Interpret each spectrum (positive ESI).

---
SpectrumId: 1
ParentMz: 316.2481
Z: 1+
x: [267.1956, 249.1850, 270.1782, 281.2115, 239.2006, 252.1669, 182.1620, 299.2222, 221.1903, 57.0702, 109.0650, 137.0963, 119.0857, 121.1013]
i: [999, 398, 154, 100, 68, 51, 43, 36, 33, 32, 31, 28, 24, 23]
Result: Ion C17H34NO4+, likely [M+NH4]+ of C17H30O4; structure open. (p = 0.98). Retention 1241 s.
Annotated peaks: 239.2006 = C15H27O2+; 249.1850 = C16H25O2+; 267.1956 = C16H27O3+; 281.2115 = C17H29O3+

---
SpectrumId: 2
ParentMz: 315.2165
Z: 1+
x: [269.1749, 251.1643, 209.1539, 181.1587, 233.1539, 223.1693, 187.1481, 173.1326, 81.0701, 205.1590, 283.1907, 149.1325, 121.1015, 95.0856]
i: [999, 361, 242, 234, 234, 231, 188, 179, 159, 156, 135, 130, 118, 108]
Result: Ion C17H31O5+, likely [M+H]+ of C17H30O5; structure open. (p = 0.90). Retention 1246 s.
Annotated peaks: 81.0701 = C6H9+; 95.0856 = C7H11+; 121.1015 = C9H13+; 149.1325 = C11H17+; 173.1326 = C13H17+; 181.1587 = C12H21O+; 187.1481 = C14H19+; 205.1590 = C14H21O+; 209.1539 = C13H21O2+; 223.1693 = C14H23O2+; 233.1539 = C15H21O2+; 251.1643 = C15H23O3+; 269.1749 = C15H25O4+; 283.1907 = C16H27O4+

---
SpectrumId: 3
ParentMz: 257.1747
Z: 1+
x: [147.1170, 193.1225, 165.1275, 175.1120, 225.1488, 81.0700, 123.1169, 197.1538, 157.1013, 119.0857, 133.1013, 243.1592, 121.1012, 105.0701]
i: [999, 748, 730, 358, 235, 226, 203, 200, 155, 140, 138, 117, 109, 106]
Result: Ion C14H25O4+, likely [M+H]+ of C14H24O4; structure open. (p = 0.93). Retention 1244 s.
Annotated peaks: 81.0700 = C6H9+; 105.0701 = C8H9+; 119.0857 = C9H11+; 121.1012 = C9H13+; 123.1169 = C9H15+; 133.1013 = C10H13+; 147.1170 = C11H15+; 157.1013 = C12H13+; 165.1275 = C11H17O+; 175.1120 = C12H15O+; 193.1225 = C12H17O2+; 197.1538 = C12H21O2+; 225.1488 = C13H21O3+; 243.1592 = C13H23O4+
Ranked candidates for C14H24O4 [M+H]+: dimethyl (E)-dodec-2-enedioate, COC(=O)C=CCCCCCCCCC(=O)OC (17%); dimethyl (E)-5,6-dimethyldec-5-enedioate, COC(=O)CCCC(C)=C(C)CCCC(=O)OC (5%); dimethyl 6-methylideneundecanedioate, C=C(CCCCC(=O)OC)CCCCC(=O)OC (3%); something else (75%)

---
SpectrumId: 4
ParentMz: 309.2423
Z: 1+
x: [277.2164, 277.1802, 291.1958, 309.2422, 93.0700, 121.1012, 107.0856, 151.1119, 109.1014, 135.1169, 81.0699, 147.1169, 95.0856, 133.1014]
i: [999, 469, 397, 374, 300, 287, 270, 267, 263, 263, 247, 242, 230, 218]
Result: The ion is C19H33O3+. (p = 1.00). Retention 1246 s.
Annotated peaks: 81.0699 = C6H9+; 93.0700 = C7H9+; 95.0856 = C7H11+; 107.0856 = C8H11+; 109.1014 = C8H13+; 121.1012 = C9H13+; 133.1014 = C10H13+; 135.1169 = C10H15+; 147.1169 = C11H15+; 151.1119 = C10H15O+; 277.2164 = C18H29O2+; 309.2422 = precursor

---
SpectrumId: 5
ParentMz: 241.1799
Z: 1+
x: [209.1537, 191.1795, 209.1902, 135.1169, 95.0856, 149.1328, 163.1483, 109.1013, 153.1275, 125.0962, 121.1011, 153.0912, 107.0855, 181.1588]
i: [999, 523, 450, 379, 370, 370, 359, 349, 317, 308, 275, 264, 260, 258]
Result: The ion is C14H25O3+. (p = 1.00). Retention 1262 s.
Annotated peaks: 95.0856 = C7H11+; 107.0855 = C8H11+; 109.1013 = C8H13+; 121.1011 = C9H13+; 125.0962 = C8H13O+; 135.1169 = C10H15+; 149.1328 = C11H17+; 153.0912 = C9H13O2+; 153.1275 = C10H17O+; 163.1483 = C12H19+; 181.1588 = C12H21O+; 209.1537 = C13H21O2+

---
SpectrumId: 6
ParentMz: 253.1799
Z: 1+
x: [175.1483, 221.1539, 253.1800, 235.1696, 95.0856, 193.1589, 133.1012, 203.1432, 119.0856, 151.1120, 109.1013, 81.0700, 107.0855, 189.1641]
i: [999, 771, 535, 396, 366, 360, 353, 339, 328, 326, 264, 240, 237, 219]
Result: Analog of Methyl jasmonate (CCC=CCC1C(=O)CCC1CC(=O)OC); mass difference +28.0313, +C2H4. Likely C15H24O3, observed as [M+H]+. The formula is firmer than the structure. Retention 1252 s.
Annotated peaks: 81.0700 = C6H9+; 95.0856 = C7H11+; 107.0855 = C8H11+; 109.1013 = C8H13+; 119.0856 = C9H11+; 133.1012 = C10H13+; 151.1120 = C10H15O+; 175.1483 = C13H19+; 189.1641 = C14H21+; 193.1589 = C13H21O+; 203.1432 = C14H19O+; 221.1539 = C14H21O2+; 235.1696 = C15H23O2+; 253.1800 = precursor

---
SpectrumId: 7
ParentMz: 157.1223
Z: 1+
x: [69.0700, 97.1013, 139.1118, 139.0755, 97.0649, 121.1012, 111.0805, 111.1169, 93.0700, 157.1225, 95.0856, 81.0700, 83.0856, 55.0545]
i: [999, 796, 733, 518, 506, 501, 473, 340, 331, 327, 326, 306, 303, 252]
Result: Ion C9H17O2+, likely [M+H]+ of C9H16O2; structure open. (p = 0.97). Retention 1255 s.
Annotated peaks: 55.0545 = C4H7+; 69.0700 = C5H9+; 81.0700 = C6H9+; 83.0856 = C6H11+; 93.0700 = C7H9+; 95.0856 = C7H11+; 97.0649 = C6H9O+; 97.1013 = C7H13+; 111.0805 = C7H11O+; 111.1169 = C8H15+; 121.1012 = C9H13+; 139.1118 = C9H15O+; 157.1225 = precursor

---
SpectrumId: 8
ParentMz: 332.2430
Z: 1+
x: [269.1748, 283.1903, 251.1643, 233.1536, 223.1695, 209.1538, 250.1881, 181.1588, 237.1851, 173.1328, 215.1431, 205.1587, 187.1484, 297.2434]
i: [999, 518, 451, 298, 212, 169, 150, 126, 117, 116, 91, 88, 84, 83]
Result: Ion C17H34NO5+, likely [M+NH4]+ of C17H30O5; structure open. (p = 0.97). Retention 1247 s.
Annotated peaks: 173.1328 = C13H17+; 181.1588 = C12H21O+; 187.1484 = C14H19+; 205.1587 = C14H21O+; 215.1431 = C15H19O+; 223.1695 = C14H23O2+; 233.1536 = C15H21O2+; 237.1851 = C15H25O2+; 251.1643 = C15H23O3+; 269.1748 = C15H25O4+; 283.1903 = C16H27O4+

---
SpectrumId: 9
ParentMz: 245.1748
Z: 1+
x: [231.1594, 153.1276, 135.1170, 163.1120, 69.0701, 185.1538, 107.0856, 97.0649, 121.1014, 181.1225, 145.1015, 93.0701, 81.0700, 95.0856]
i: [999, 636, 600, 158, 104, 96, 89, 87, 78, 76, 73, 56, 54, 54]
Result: Ion C13H25O4+, likely [M+H]+ of C13H24O4; structure open. (p = 1.00). Retention 1253 s.
Annotated peaks: 69.0701 = C5H9+; 81.0700 = C6H9+; 93.0701 = C7H9+; 95.0856 = C7H11+; 97.0649 = C6H9O+; 107.0856 = C8H11+; 121.1014 = C9H13+; 135.1170 = C10H15+; 145.1015 = C11H13+; 153.1276 = C10H17O+; 163.1120 = C11H15O+; 181.1225 = C11H17O2+; 185.1538 = C11H21O2+; 231.1594 = C12H23O4+
Ranked candidates for C13H24O4 [M+H]+: Dimethyl undecanedioate, COC(=O)CCCCCCCCCC(=O)OC (14%); 12-methoxy-12-oxododecanoic acid, COC(=O)CCCCCCCCCCC(=O)O (4%); something else (82%)

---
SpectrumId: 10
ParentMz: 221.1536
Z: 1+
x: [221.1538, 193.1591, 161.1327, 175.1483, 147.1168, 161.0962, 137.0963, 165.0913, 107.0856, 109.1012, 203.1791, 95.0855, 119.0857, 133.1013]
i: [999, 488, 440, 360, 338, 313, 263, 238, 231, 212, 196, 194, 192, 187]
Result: The ion is C14H21O2+. (p = 1.00). Retention 1257 s.
Annotated peaks: 95.0855 = C7H11+; 107.0856 = C8H11+; 109.1012 = C8H13+; 119.0857 = C9H11+; 133.1013 = C10H13+; 137.0963 = C9H13O+; 147.1168 = C11H15+; 161.0962 = C11H13O+; 161.1327 = C12H17+; 165.0913 = C10H13O2+; 175.1483 = C13H19+; 193.1591 = C13H21O+; 221.1538 = precursor

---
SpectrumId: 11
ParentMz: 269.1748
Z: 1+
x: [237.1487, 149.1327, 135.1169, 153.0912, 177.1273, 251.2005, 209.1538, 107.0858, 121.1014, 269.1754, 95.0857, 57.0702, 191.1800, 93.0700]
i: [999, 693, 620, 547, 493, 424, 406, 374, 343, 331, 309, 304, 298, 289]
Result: The ion is C15H25O4+. (p = 1.00). Retention 1262 s.
Annotated peaks: 57.0702 = C4H9+; 93.0700 = C7H9+; 95.0857 = C7H11+; 107.0858 = C8H11+; 121.1014 = C9H13+; 135.1169 = C10H15+; 149.1327 = C11H17+; 153.0912 = C9H13O2+; 177.1273 = C12H17O+; 191.1800 = C14H23+; 209.1538 = C13H21O2+; 237.1487 = C14H21O3+; 269.1754 = precursor

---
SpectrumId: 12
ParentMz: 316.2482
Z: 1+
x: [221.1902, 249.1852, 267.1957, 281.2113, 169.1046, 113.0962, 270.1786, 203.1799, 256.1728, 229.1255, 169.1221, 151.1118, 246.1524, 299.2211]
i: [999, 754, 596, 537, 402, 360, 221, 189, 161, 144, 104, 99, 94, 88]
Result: Ion C17H34NO4+, likely [M+NH4]+ of C17H30O4; structure open. (p = 0.96). Retention 1263 s.
Annotated peaks: 113.0962 = C7H13O+; 151.1118 = C10H15O+; 169.1221 = C10H17O2+; 203.1799 = C15H23+; 221.1902 = C15H25O+; 249.1852 = C16H25O2+; 267.1957 = C16H27O3+; 281.2113 = C17H29O3+; 299.2211 = C17H31O4+

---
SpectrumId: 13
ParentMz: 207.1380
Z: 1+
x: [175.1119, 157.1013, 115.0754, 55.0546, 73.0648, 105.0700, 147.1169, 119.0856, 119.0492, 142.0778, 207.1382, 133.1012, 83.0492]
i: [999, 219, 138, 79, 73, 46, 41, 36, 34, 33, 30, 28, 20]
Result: The ion is C13H19O2+. (p = 1.00). Retention 1246 s.
Annotated peaks: 55.0546 = C4H7+; 73.0648 = C4H9O+; 105.0700 = C8H9+; 115.0754 = C6H11O2+; 147.1169 = C11H15+; 157.1013 = C12H13+; 175.1119 = C12H15O+; 207.1382 = precursor

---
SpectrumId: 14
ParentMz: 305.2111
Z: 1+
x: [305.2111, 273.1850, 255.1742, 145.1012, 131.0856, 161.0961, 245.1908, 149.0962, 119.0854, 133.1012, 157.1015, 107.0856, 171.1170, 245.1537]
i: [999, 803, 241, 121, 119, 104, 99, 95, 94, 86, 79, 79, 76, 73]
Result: The ion is C19H29O3+. (p = 1.00). Retention 1262 s.
Annotated peaks: 107.0856 = C8H11+; 119.0854 = C9H11+; 131.0856 = C10H11+; 133.1012 = C10H13+; 145.1012 = C11H13+; 149.0962 = C10H13O+; 157.1015 = C12H13+; 161.0961 = C11H13O+; 171.1170 = C13H15+; 245.1537 = C16H21O2+; 245.1908 = C17H25O+; 255.1742 = C18H23O+; 273.1850 = C18H25O2+; 305.2111 = precursor

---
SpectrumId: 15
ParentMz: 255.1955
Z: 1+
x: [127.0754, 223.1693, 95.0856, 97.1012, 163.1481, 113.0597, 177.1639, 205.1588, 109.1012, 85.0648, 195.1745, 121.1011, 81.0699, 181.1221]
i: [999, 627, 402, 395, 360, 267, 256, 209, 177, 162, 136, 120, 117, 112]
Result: The ion is C15H27O3+. (p = 1.00). Retention 1253 s.
Annotated peaks: 81.0699 = C6H9+; 85.0648 = C5H9O+; 95.0856 = C7H11+; 97.1012 = C7H13+; 109.1012 = C8H13+; 113.0597 = C6H9O2+; 121.1011 = C9H13+; 127.0754 = C7H11O2+; 163.1481 = C12H19+; 177.1639 = C13H21+; 181.1221 = C11H17O2+; 195.1745 = C13H23O+; 205.1588 = C14H21O+; 223.1693 = C14H23O2+

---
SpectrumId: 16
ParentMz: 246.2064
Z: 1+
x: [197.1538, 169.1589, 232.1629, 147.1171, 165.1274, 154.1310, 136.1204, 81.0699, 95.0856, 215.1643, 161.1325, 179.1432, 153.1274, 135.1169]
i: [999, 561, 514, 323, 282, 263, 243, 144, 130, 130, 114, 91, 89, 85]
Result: Ion C13H28NO3+, likely [M+NH4]+ of C13H24O3; structure open. (p = 0.97). Retention 1260 s.
Annotated peaks: 81.0699 = C6H9+; 95.0856 = C7H11+; 135.1169 = C10H15+; 147.1171 = C11H15+; 153.1274 = C10H17O+; 161.1325 = C12H17+; 165.1274 = C11H17O+; 169.1589 = C11H21O+; 179.1432 = C12H19O+; 197.1538 = C12H21O2+; 215.1643 = C12H23O3+

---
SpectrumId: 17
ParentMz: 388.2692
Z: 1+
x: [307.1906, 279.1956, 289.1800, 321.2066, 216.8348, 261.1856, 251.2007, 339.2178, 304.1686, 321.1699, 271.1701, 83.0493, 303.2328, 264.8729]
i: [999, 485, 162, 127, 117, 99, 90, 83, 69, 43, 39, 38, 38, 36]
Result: Ion C20H38NO6+, likely [M+NH4]+ of C20H34O6; structure open. (p = 0.95). Retention 1240 s.
Annotated peaks: 251.2007 = C16H27O2+; 261.1856 = C17H25O2+; 279.1956 = C17H27O3+; 289.1800 = C18H25O3+; 307.1906 = C18H27O4+; 321.2066 = C19H29O4+; 339.2178 = C19H31O5+

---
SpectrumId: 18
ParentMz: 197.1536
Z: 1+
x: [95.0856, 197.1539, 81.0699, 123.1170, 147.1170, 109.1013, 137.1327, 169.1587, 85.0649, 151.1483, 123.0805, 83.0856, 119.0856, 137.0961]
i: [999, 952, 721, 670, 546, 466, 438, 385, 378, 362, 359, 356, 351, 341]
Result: The ion is C12H21O2+. (p = 1.00). Retention 1253 s.
Annotated peaks: 81.0699 = C6H9+; 83.0856 = C6H11+; 85.0649 = C5H9O+; 95.0856 = C7H11+; 109.1013 = C8H13+; 119.0856 = C9H11+; 123.0805 = C8H11O+; 123.1170 = C9H15+; 137.0961 = C9H13O+; 137.1327 = C10H17+; 147.1170 = C11H15+; 151.1483 = C11H19+; 169.1587 = C11H21O+; 197.1539 = precursor

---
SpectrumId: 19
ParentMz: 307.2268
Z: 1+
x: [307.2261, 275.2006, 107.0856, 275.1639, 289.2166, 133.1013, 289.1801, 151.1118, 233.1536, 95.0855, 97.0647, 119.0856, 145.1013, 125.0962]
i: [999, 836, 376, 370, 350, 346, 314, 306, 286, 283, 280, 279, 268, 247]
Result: The ion is C19H31O3+. (p = 1.00). Retention 1251 s.
Annotated peaks: 95.0855 = C7H11+; 97.0647 = C6H9O+; 107.0856 = C8H11+; 119.0856 = C9H11+; 125.0962 = C8H13O+; 133.1013 = C10H13+; 145.1013 = C11H13+; 151.1118 = C10H15O+; 233.1536 = C15H21O2+; 275.2006 = C18H27O2+; 289.2166 = C19H29O2+; 307.2261 = precursor

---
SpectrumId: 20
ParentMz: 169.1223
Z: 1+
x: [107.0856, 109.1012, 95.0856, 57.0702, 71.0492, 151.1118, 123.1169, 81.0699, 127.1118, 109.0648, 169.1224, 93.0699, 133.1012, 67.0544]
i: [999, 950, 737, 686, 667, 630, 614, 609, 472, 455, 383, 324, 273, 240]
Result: The ion is C10H17O2+. (p = 1.00). Retention 1256 s.
Annotated peaks: 57.0702 = C4H9+; 67.0544 = C5H7+; 71.0492 = C4H7O+; 81.0699 = C6H9+; 93.0699 = C7H9+; 95.0856 = C7H11+; 107.0856 = C8H11+; 109.0648 = C7H9O+; 109.1012 = C8H13+; 123.1169 = C9H15+; 127.1118 = C8H15O+; 133.1012 = C10H13+; 151.1118 = C10H15O+; 169.1224 = precursor

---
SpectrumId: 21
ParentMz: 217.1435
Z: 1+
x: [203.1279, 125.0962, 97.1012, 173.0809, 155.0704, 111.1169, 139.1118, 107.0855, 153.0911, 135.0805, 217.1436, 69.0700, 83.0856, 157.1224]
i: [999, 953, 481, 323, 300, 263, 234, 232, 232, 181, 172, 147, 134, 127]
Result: Ion C11H21O4+, likely [M+H]+ of C11H20O4; structure open. (p = 0.96). Retention 1258 s.
Annotated peaks: 69.0700 = C5H9+; 83.0856 = C6H11+; 97.1012 = C7H13+; 107.0855 = C8H11+; 111.1169 = C8H15+; 125.0962 = C8H13O+; 135.0805 = C9H11O+; 139.1118 = C9H15O+; 153.0911 = C9H13O2+; 155.0704 = C8H11O3+; 157.1224 = C9H17O2+; 173.0809 = C8H13O4+; 203.1279 = C10H19O4+; 217.1436 = precursor

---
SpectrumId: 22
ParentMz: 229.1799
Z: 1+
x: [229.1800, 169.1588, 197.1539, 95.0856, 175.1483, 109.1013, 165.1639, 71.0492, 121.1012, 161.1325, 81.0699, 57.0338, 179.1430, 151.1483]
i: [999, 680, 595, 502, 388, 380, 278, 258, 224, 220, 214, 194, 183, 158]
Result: Ion C13H25O3+, likely [M+H]+ of C13H24O3; structure open. (p = 0.97). Retention 1263 s.
Annotated peaks: 57.0338 = C3H5O+; 71.0492 = C4H7O+; 81.0699 = C6H9+; 95.0856 = C7H11+; 109.1013 = C8H13+; 121.1012 = C9H13+; 151.1483 = C11H19+; 161.1325 = C12H17+; 165.1639 = C12H21+; 169.1588 = C11H21O+; 175.1483 = C13H19+; 179.1430 = C12H19O+; 197.1539 = C12H21O2+; 229.1800 = precursor
Ranked candidates for C13H24O3 [M+H]+: Methyl 5-oxododecanoate, CCCCCCCC(=O)CCCC(=O)OC (24%); methyl 8-oxododecanoate, CCCCC(=O)CCCCCCC(=O)OC (4%); something else (72%)

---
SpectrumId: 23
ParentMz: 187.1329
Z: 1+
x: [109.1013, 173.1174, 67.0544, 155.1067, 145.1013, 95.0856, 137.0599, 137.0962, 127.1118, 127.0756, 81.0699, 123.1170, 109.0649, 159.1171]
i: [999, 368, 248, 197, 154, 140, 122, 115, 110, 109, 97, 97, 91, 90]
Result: The ion is C10H19O3+. (p = 1.00). Retention 1265 s.
Annotated peaks: 67.0544 = C5H7+; 81.0699 = C6H9+; 95.0856 = C7H11+; 109.0649 = C7H9O+; 109.1013 = C8H13+; 123.1170 = C9H15+; 127.0756 = C7H11O2+; 127.1118 = C8H15O+; 137.0962 = C9H13O+; 155.1067 = C9H15O2+; 173.1174 = C9H17O3+

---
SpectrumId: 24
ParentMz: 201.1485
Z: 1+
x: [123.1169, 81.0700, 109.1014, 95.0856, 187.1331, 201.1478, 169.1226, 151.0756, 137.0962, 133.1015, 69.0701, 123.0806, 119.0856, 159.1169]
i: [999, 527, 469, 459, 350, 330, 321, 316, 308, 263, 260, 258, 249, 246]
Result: Ion C11H21O3+, likely [M+H]+ of C11H20O3; structure open. (p = 0.94). Retention 1257 s.
Annotated peaks: 69.0701 = C5H9+; 81.0700 = C6H9+; 95.0856 = C7H11+; 109.1014 = C8H13+; 119.0856 = C9H11+; 123.0806 = C8H11O+; 123.1169 = C9H15+; 133.1015 = C10H13+; 137.0962 = C9H13O+; 169.1226 = C10H17O2+; 187.1331 = C10H19O3+; 201.1478 = precursor

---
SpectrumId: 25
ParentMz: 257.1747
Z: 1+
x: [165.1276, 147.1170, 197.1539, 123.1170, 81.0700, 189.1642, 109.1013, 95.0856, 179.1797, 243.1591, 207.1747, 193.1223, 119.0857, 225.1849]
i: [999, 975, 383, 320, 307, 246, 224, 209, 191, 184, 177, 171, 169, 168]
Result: Ion C14H25O4+, likely [M+H]+ of C14H24O4; structure open. (p = 0.95). Retention 1268 s.
Annotated peaks: 81.0700 = C6H9+; 95.0856 = C7H11+; 109.1013 = C8H13+; 119.0857 = C9H11+; 123.1170 = C9H15+; 147.1170 = C11H15+; 165.1276 = C11H17O+; 179.1797 = C13H23+; 193.1223 = C12H17O2+; 197.1539 = C12H21O2+; 243.1591 = C13H23O4+

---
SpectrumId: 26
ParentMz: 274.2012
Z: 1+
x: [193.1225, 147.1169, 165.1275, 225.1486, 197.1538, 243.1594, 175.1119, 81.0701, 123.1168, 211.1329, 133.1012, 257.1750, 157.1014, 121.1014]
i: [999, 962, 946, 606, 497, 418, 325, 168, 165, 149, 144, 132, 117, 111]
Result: Ion C14H28NO4+, likely [M+NH4]+ of C14H24O4; structure open. Class: Fatty Acyls. (p = 1.00). Retention 1245 s.
Annotated peaks: 81.0701 = C6H9+; 121.1014 = C9H13+; 123.1168 = C9H15+; 133.1012 = C10H13+; 147.1169 = C11H15+; 157.1014 = C12H13+; 165.1275 = C11H17O+; 175.1119 = C12H15O+; 193.1225 = C12H17O2+; 197.1538 = C12H21O2+; 211.1329 = C12H19O3+; 225.1486 = C13H21O3+; 243.1594 = C13H23O4+; 257.1750 = C14H25O4+

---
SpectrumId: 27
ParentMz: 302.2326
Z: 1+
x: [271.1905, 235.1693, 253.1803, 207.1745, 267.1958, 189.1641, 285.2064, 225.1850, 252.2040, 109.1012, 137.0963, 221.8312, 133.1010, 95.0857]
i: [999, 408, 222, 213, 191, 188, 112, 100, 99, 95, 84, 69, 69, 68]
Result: The ion is C16H32NO4+. (p = 1.00). Retention 1255 s.
Annotated peaks: 95.0857 = C7H11+; 109.1012 = C8H13+; 133.1010 = C10H13+; 137.0963 = C9H13O+; 189.1641 = C14H21+; 207.1745 = C14H23O+; 225.1850 = C14H25O2+; 235.1693 = C15H23O2+; 253.1803 = C15H25O3+; 267.1958 = C16H27O3+; 271.1905 = C15H27O4+; 285.2064 = C16H29O4+

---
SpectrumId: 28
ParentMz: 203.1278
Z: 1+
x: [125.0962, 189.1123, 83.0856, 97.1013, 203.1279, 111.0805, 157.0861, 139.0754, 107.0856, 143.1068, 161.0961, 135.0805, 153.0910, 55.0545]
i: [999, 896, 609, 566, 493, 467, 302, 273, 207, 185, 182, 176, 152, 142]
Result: The ion is C10H19O4+. May be an in-source fragment. (p = 1.00). Retention 1252 s.
Annotated peaks: 55.0545 = C4H7+; 83.0856 = C6H11+; 97.1013 = C7H13+; 107.0856 = C8H11+; 111.0805 = C7H11O+; 125.0962 = C8H13O+; 135.0805 = C9H11O+; 139.0754 = C8H11O2+; 143.1068 = C8H15O2+; 153.0910 = C9H13O2+; 157.0861 = C8H13O3+; 189.1123 = C9H17O4+; 203.1279 = precursor

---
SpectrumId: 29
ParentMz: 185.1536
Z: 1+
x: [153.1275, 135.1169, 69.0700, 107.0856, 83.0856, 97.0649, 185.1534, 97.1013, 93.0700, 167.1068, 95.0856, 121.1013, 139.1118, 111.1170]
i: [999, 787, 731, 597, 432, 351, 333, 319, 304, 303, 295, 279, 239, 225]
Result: Ion C11H21O2+, likely [M+H]+ of C11H20O2; structure open. (p = 0.90). Retention 1243 s.
Annotated peaks: 69.0700 = C5H9+; 83.0856 = C6H11+; 93.0700 = C7H9+; 95.0856 = C7H11+; 97.0649 = C6H9O+; 97.1013 = C7H13+; 107.0856 = C8H11+; 111.1170 = C8H15+; 121.1013 = C9H13+; 135.1169 = C10H15+; 139.1118 = C9H15O+; 153.1275 = C10H17O+; 185.1534 = precursor

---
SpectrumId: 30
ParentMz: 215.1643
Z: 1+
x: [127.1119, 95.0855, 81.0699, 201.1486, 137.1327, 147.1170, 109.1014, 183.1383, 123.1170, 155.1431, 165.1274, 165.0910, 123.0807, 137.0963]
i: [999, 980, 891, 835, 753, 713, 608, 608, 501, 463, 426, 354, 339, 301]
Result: Ion C12H23O3+, likely [M+H]+ of C12H22O3; structure open. (p = 0.96). Retention 1258 s.
Annotated peaks: 81.0699 = C6H9+; 95.0855 = C7H11+; 109.1014 = C8H13+; 123.1170 = C9H15+; 127.1119 = C8H15O+; 137.0963 = C9H13O+; 137.1327 = C10H17+; 147.1170 = C11H15+; 155.1431 = C10H19O+; 165.1274 = C11H17O+; 183.1383 = C11H19O2+; 201.1486 = C11H21O3+

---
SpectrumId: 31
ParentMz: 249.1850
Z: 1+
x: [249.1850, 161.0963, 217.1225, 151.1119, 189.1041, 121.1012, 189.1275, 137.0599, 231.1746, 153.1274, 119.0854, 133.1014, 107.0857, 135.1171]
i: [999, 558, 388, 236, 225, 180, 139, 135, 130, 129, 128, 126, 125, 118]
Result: The ion is C16H25O2+. (p = 1.00). Retention 1252 s.
Annotated peaks: 107.0857 = C8H11+; 119.0854 = C9H11+; 121.1012 = C9H13+; 133.1014 = C10H13+; 135.1171 = C10H15+; 137.0599 = C8H9O2+; 151.1119 = C10H15O+; 153.1274 = C10H17O+; 161.0963 = C11H13O+; 189.1275 = C13H17O+; 231.1746 = C16H23O+; 249.1850 = precursor

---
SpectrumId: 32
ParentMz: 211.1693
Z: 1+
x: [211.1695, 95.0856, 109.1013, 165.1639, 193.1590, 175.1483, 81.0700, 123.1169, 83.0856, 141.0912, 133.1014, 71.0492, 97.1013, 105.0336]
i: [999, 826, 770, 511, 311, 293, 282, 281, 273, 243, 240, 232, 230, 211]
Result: The ion is C13H23O2+. (p = 1.00). Retention 1263 s.
Annotated peaks: 71.0492 = C4H7O+; 81.0700 = C6H9+; 83.0856 = C6H11+; 95.0856 = C7H11+; 97.1013 = C7H13+; 109.1013 = C8H13+; 123.1169 = C9H15+; 133.1014 = C10H13+; 141.0912 = C8H13O2+; 165.1639 = C12H21+; 175.1483 = C13H19+; 193.1590 = C13H21O+; 211.1695 = precursor

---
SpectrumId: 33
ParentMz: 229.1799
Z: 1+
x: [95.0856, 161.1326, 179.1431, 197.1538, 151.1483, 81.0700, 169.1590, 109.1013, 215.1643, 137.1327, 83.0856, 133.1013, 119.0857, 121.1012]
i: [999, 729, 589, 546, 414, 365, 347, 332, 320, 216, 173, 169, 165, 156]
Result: Ion C13H25O3+, likely [M+H]+ of C13H24O3; structure open. (p = 0.98). Retention 1241 s.
Annotated peaks: 81.0700 = C6H9+; 83.0856 = C6H11+; 95.0856 = C7H11+; 109.1013 = C8H13+; 119.0857 = C9H11+; 121.1012 = C9H13+; 133.1013 = C10H13+; 137.1327 = C10H17+; 151.1483 = C11H19+; 161.1326 = C12H17+; 169.1590 = C11H21O+; 179.1431 = C12H19O+; 197.1538 = C12H21O2+; 215.1643 = C12H23O3+

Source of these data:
Listed for the study as a whole: Synechococcus, environmental samples
Mass spectrometer: Q Exactive HF
Preparation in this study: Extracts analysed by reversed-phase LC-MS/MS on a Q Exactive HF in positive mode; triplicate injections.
Method: positive mode LC-MS/MS, Q Exactive HF
Dataset: DOM Interlab-LCMS 2021 - Lab24
